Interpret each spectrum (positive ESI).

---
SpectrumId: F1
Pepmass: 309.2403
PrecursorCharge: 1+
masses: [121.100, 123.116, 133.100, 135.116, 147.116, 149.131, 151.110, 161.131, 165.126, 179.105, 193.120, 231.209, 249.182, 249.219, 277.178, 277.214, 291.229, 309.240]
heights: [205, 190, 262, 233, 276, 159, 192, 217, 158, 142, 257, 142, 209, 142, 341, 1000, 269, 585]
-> Composition C19H33O3+; not identified further. Confidence 0.99. Elutes at 594 s.
Assigned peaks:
121.100: C9H13+
123.116: C9H15+
133.100: C10H13+
135.116: C10H15+
147.116: C11H15+
149.131: C11H17+
151.110: C10H15O+
161.131: C12H17+
165.126: C11H17O+
179.105: C11H15O2+
193.120: C12H17O2+
231.209: C17H27+
249.182: C16H25O2+
249.219: C17H29O+
277.214: C18H29O2+
291.229: C19H31O2+
309.240: C19H33O3+ precursor

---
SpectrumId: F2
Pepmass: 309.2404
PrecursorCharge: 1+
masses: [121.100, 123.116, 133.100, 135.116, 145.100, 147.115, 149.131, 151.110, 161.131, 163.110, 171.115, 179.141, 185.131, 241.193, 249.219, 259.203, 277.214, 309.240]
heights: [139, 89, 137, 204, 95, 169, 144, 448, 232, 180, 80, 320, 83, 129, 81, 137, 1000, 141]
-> Composition C19H33O3+; not identified further. Class: Fatty Acyls. Confidence 1.00. Elutes at 625 s.
Assigned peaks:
121.100: C9H13+
123.116: C9H15+
133.100: C10H13+
135.116: C10H15+
145.100: C11H13+
147.115: C11H15+
149.131: C11H17+
151.110: C10H15O+
161.131: C12H17+
163.110: C11H15O+
179.141: C12H19O+
241.193: C18H25+
249.219: C17H29O+
259.203: C18H27O+
277.214: C18H29O2+
309.240: C19H33O3+ precursor

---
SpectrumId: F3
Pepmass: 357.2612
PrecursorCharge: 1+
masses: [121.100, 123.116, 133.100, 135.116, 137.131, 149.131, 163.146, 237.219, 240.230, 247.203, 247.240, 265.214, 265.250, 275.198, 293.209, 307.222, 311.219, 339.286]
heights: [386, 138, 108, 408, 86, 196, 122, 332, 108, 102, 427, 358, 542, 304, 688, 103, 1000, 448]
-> Likely formula C20H36O5 ([M+H]+, ion C20H37O5+). Confidence 0.97. Elutes at 619 s.
Assigned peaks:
121.100: C9H13+
123.116: C9H15+
133.100: C10H13+
135.116: C10H15+
137.131: C10H17+
149.131: C11H17+
163.146: C12H19+
237.219: C16H29O+
247.203: C17H27O+
247.240: C18H31+
265.214: C17H29O2+
265.250: C18H33O+
275.198: C18H27O2+
293.209: C18H29O3+
311.219: C18H31O4+

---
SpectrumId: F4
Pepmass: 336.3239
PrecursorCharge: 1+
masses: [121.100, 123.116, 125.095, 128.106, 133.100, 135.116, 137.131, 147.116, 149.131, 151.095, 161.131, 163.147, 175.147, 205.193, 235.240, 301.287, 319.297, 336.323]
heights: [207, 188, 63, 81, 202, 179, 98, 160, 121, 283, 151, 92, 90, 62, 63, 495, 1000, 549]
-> Composition C22H42NO+; not identified further. Confidence 0.98. Elutes at 621 s.
Assigned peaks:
121.100: C9H13+
123.116: C9H15+
125.095: C8H13O+
128.106: C7H14NO+
133.100: C10H13+
135.116: C10H15+
137.131: C10H17+
147.116: C11H15+
149.131: C11H17+
161.131: C12H17+
163.147: C12H19+
175.147: C13H19+
205.193: C15H25+
235.240: C17H31+
301.287: C22H37+
319.297: C22H39O+
336.323: C22H42NO+ precursor

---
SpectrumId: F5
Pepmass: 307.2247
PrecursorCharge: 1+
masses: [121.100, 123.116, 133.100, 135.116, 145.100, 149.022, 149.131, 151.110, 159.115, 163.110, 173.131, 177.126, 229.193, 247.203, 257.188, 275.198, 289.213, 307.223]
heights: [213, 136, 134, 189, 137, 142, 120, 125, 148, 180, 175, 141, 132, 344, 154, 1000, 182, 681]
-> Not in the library, but it fragments like 8-[3-oxo-2-[(E)-pent-2-enyl]cyclopenten-1-yl]octanoic acid (CCC=CCC1=C(CCCCCCCC(=O)O)CCC1=O) offset by +14.0157 = +CH2. Ion C19H31O3+, neutral C19H30O3. The scaffold is a hypothesis. Elutes at 599 s.
Assigned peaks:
121.100: C9H13+
123.116: C9H15+
133.100: C10H13+
135.116: C10H15+
145.100: C11H13+
151.110: C10H15O+
159.115: C12H15+
163.110: C11H15O+
173.131: C13H17+
177.126: C12H17O+
247.203: C17H27O+
257.188: C18H25O+
275.198: C18H27O2+
289.213: C19H29O2+
307.223: C19H31O3+ precursor

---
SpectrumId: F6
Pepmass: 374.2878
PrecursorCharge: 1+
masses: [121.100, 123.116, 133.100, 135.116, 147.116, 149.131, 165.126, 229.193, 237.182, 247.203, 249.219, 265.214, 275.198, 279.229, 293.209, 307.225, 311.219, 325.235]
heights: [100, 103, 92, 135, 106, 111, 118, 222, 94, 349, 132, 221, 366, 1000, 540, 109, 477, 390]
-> Composition C20H40NO5+; not identified further. Confidence 1.00. Elutes at 604 s.
Assigned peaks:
121.100: C9H13+
123.116: C9H15+
133.100: C10H13+
135.116: C10H15+
147.116: C11H15+
149.131: C11H17+
165.126: C11H17O+
229.193: C17H25+
247.203: C17H27O+
249.219: C17H29O+
265.214: C17H29O2+
275.198: C18H27O2+
279.229: C18H31O2+
293.209: C18H29O3+
307.225: C19H31O3+
311.219: C18H31O4+
325.235: C19H33O4+

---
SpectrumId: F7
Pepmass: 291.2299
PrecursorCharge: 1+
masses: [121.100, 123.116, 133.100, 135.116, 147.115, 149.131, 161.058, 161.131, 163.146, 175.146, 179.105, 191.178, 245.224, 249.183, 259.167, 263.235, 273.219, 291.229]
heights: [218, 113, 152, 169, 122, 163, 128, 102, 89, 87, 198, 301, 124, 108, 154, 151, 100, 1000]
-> Composition C19H31O2+; not identified further. Confidence 1.00. Elutes at 623 s.
Assigned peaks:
121.100: C9H13+
123.116: C9H15+
133.100: C10H13+
135.116: C10H15+
147.115: C11H15+
149.131: C11H17+
161.131: C12H17+
163.146: C12H19+
175.146: C13H19+
179.105: C11H15O2+
191.178: C14H23+
245.224: C18H29+
249.183: C16H25O2+
263.235: C18H31O+
273.219: C19H29O+
291.229: C19H31O2+ precursor

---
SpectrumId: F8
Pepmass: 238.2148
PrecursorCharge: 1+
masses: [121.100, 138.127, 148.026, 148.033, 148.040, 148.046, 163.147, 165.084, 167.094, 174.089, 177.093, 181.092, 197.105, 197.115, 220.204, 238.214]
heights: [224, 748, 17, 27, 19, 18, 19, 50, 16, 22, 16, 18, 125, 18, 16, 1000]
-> Composition C15H28NO+; not identified further. Confidence 0.99. Elutes at 597 s.
Assigned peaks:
121.100: C9H13+
138.127: C9H16N+
238.214: C15H28NO+ precursor

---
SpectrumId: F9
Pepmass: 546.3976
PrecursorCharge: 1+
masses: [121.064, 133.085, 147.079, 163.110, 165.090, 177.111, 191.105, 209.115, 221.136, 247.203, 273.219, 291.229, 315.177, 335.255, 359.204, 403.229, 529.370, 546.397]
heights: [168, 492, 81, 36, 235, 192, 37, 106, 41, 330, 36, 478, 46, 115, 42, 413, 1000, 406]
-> Likely formula C29H52O8 ([M+NH4]+, ion C29H56NO8+). Class: Benzene and substituted derivatives. Confidence 0.97. Elutes at 606 s.
Assigned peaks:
121.064: C8H9O+
147.079: C10H11O+
165.090: C10H13O2+
209.115: C12H17O3+
247.203: C17H27O+
291.229: C19H31O2+
315.177: C16H27O6+
359.204: C18H31O7+
403.229: C20H35O8+
529.370: C29H53O8+
546.397: C29H56NO8+ precursor
Candidates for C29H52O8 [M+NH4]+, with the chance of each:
CCCCCCC(C)(C)c1ccc(OCCOCCOCCOCCOCCOCCOCCO)cc1 (0.31)
CCCCCCCCCc1ccc(OCCOCCOCCOCCOCCOCCOCCO)cc1 (0.15)
CCC(C)CCC(CC)c1ccc(OCCOCCOCCOCCOCCOCCOCCO)cc1 (0.05)
CC(C)CCCCCCc1ccc(OCCOCCOCCOCCOCCOCCOCCO)cc1 (0.04)
other (0.45)

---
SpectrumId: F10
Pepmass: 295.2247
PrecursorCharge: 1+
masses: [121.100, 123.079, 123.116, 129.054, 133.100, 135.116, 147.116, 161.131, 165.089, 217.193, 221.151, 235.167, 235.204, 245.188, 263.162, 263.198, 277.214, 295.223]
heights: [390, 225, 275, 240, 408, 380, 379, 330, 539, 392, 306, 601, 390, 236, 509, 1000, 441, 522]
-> Composition C18H31O3+; not identified further. Confidence 0.99. Elutes at 601 s.
Assigned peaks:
121.100: C9H13+
123.079: C8H11O+
123.116: C9H15+
129.054: C6H9O3+
133.100: C10H13+
135.116: C10H15+
147.116: C11H15+
161.131: C12H17+
165.089: C10H13O2+
217.193: C16H25+
221.151: C14H21O2+
235.167: C15H23O2+
235.204: C16H27O+
245.188: C17H25O+
263.198: C17H27O2+
277.214: C18H29O2+
295.223: C18H31O3+ precursor

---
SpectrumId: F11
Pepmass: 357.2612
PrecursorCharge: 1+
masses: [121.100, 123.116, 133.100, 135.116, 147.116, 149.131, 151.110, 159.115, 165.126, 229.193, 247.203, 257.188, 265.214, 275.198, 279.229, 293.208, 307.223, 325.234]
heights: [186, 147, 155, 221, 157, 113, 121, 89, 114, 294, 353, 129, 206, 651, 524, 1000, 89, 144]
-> Likely formula C20H36O5 ([M+H]+, ion C20H37O5+). Confidence 0.98. Elutes at 596 s.
Assigned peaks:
121.100: C9H13+
123.116: C9H15+
133.100: C10H13+
135.116: C10H15+
147.116: C11H15+
149.131: C11H17+
151.110: C10H15O+
159.115: C12H15+
165.126: C11H17O+
229.193: C17H25+
247.203: C17H27O+
257.188: C18H25O+
265.214: C17H29O2+
275.198: C18H27O2+
279.229: C18H31O2+
293.208: C18H29O3+
307.223: C19H31O3+
325.234: C19H33O4+

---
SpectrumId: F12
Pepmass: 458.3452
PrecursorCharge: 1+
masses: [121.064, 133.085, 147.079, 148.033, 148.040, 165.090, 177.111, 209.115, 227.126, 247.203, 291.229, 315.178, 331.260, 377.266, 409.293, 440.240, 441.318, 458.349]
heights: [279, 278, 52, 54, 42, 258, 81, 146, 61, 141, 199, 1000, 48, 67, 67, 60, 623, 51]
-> Likely formula C25H44O6 ([M+NH4]+, ion C25H48NO6+). Class: Benzene and substituted derivatives. Confidence 0.95. Elutes at 609 s.
Assigned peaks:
121.064: C8H9O+
147.079: C10H11O+
165.090: C10H13O2+
209.115: C12H17O3+
227.126: C12H19O4+
247.203: C17H27O+
315.178: C16H27O6+
331.260: C22H35O2+
377.266: C23H37O4+
441.318: C25H45O6+
458.349: C25H48NO6+ precursor
Candidates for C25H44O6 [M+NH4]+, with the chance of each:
CCCCCCC(C)(C)c1ccc(OCCOCCOCCOCCOCCO)cc1 (0.50)
CCCCCCCCCc1ccc(OCCOCCOCCOCCOCCO)cc1 (0.06)
CCC(C)CCC(CC)c1ccc(OCCOCCOCCOCCOCCO)cc1 (0.04)
CCCCCC(C)(CC)c1ccc(OCCOCCOCCOCCOCCO)cc1 (0.04)
other (0.36)

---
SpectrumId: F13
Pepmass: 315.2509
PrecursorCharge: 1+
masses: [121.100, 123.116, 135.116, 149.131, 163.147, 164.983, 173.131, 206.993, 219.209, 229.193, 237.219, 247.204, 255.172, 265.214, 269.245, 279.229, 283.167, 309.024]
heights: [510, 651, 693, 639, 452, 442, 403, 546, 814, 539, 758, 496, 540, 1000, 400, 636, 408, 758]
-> Likely formula C18H34O4 ([M+H]+, ion C18H35O4+). Confidence 0.92. Elutes at 611 s.
Assigned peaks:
121.100: C9H13+
123.116: C9H15+
135.116: C10H15+
149.131: C11H17+
163.147: C12H19+
173.131: C13H17+
219.209: C16H27+
229.193: C17H25+
237.219: C16H29O+
247.204: C17H27O+
265.214: C17H29O2+
269.245: C17H33O2+
279.229: C18H31O2+

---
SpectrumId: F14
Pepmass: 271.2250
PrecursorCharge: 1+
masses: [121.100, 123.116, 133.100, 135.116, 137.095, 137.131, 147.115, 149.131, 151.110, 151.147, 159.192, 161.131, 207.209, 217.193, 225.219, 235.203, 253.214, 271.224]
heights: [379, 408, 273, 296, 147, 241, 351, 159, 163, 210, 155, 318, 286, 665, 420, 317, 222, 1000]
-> Composition C16H31O3+; not identified further. Class: Fatty Acyls. Confidence 1.00. Elutes at 623 s.
Assigned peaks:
121.100: C9H13+
123.116: C9H15+
133.100: C10H13+
135.116: C10H15+
137.095: C9H13O+
137.131: C10H17+
147.115: C11H15+
149.131: C11H17+
151.147: C11H19+
207.209: C15H27+
217.193: C16H25+
225.219: C15H29O+
235.203: C16H27O+
253.214: C16H29O2+
271.224: C16H31O3+ precursor

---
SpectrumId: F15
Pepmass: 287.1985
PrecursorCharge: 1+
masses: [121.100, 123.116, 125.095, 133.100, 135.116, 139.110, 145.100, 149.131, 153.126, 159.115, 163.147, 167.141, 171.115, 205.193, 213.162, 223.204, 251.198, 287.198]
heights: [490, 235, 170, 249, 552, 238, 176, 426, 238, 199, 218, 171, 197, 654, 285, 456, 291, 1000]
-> Composition C19H27O2+; not identified further. Confidence 1.00. Elutes at 599 s.
Assigned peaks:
121.100: C9H13+
123.116: C9H15+
125.095: C8H13O+
133.100: C10H13+
135.116: C10H15+
139.110: C9H15O+
145.100: C11H13+
149.131: C11H17+
153.126: C10H17O+
159.115: C12H15+
163.147: C12H19+
167.141: C11H19O+
171.115: C13H15+
205.193: C15H25+
213.162: C16H21+
287.198: C19H27O2+ precursor

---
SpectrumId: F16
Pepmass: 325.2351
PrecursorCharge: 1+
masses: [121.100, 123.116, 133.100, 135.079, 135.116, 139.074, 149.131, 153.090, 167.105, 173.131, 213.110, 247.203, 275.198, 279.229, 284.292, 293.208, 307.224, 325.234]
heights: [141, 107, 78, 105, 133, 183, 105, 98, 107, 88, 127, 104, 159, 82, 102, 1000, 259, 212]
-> Composition C19H33O4+; not identified further. Confidence 1.00. Elutes at 599 s.
Assigned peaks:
121.100: C9H13+
123.116: C9H15+
133.100: C10H13+
135.079: C9H11O+
135.116: C10H15+
139.074: C8H11O2+
149.131: C11H17+
153.090: C9H13O2+
167.105: C10H15O2+
173.131: C13H17+
213.110: C11H17O4+
247.203: C17H27O+
275.198: C18H27O2+
279.229: C18H31O2+
293.208: C18H29O3+
307.224: C19H31O3+
325.234: C19H33O4+ precursor

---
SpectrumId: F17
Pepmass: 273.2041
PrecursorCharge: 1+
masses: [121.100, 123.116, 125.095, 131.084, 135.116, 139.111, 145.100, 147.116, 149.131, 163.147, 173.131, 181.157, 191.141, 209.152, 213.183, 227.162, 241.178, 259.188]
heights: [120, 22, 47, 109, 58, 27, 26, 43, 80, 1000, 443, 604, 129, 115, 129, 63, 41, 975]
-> Likely formula C15H28O4 ([M+H]+, ion C15H29O4+). Class: Fatty Acyls. Confidence 0.95. Elutes at 597 s.
Assigned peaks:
121.100: C9H13+
125.095: C8H13O+
131.084: C10H11+
135.116: C10H15+
147.116: C11H15+
149.131: C11H17+
163.147: C12H19+
173.131: C13H17+
181.157: C12H21O+
191.141: C13H19O+
209.152: C13H21O2+
213.183: C13H25O2+
227.162: C13H23O3+
241.178: C14H25O3+
259.188: C14H27O4+
Candidates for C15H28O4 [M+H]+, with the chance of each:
Dimethyl brassylate, COC(=O)CCCCCCCCCCCC(=O)OC (0.15)
other (0.85)

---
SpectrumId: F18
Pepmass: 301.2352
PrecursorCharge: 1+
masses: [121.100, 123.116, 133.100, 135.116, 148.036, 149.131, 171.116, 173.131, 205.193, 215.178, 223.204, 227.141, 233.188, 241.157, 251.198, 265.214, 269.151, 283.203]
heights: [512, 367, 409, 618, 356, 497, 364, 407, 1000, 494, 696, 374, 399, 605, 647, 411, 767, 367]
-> Likely formula C17H32O4 ([M+H]+, ion C17H33O4+). Confidence 0.95. Elutes at 594 s.
Assigned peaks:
121.100: C9H13+
123.116: C9H15+
133.100: C10H13+
135.116: C10H15+
149.131: C11H17+
205.193: C15H25+
215.178: C16H23+
223.204: C15H27O+
233.188: C16H25O+
251.198: C16H27O2+
265.214: C17H29O2+

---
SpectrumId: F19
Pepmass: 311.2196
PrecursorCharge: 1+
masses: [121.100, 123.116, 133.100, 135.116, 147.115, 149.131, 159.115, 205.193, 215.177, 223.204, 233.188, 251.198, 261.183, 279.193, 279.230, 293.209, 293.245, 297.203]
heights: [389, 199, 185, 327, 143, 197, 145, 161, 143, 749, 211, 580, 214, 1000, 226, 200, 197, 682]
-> Composition C18H31O4+; not identified further. Confidence 0.99. Elutes at 602 s.
Assigned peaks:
121.100: C9H13+
123.116: C9H15+
133.100: C10H13+
135.116: C10H15+
147.115: C11H15+
149.131: C11H17+
159.115: C12H15+
205.193: C15H25+
215.177: C16H23+
223.204: C15H27O+
233.188: C16H25O+
251.198: C16H27O2+
261.183: C17H25O2+
279.193: C17H27O3+
293.209: C18H29O3+
297.203: C17H29O4+

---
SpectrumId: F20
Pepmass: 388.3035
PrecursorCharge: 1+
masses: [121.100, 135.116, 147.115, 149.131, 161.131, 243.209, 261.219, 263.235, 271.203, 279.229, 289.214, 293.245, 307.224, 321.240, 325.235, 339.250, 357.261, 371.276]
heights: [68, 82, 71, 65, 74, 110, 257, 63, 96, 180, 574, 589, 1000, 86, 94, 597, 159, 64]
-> Composition C21H42NO5+; not identified further. Confidence 1.00. Elutes at 611 s.
Assigned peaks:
121.100: C9H13+
135.116: C10H15+
147.115: C11H15+
149.131: C11H17+
161.131: C12H17+
243.209: C18H27+
261.219: C18H29O+
263.235: C18H31O+
271.203: C19H27O+
279.229: C18H31O2+
289.214: C19H29O2+
293.245: C19H33O2+
307.224: C19H31O3+
321.240: C20H33O3+
325.235: C19H33O4+
339.250: C20H35O4+
357.261: C20H37O5+
371.276: C21H39O5+

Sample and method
MS platform: Orbitrap Fusion
Study design: Interlaboratory comparison of LC-MS profiling of marine dissolved organic matter and algal extracts. Samples include algal extract alone, a marine DOM matrix, and mixtures of algal extract with the matrix at different proportions.
Preparation in this study: Positive mode LC-MS/MS on an Orbitrap Fusion; MS2 acquisition.
Method: positive mode, MS2, Orbitrap Fusion
Study: DOM Interlab-LCMS 2021 - lab20
Keywords: Marine DOM, algal extracts, interlab study
Repository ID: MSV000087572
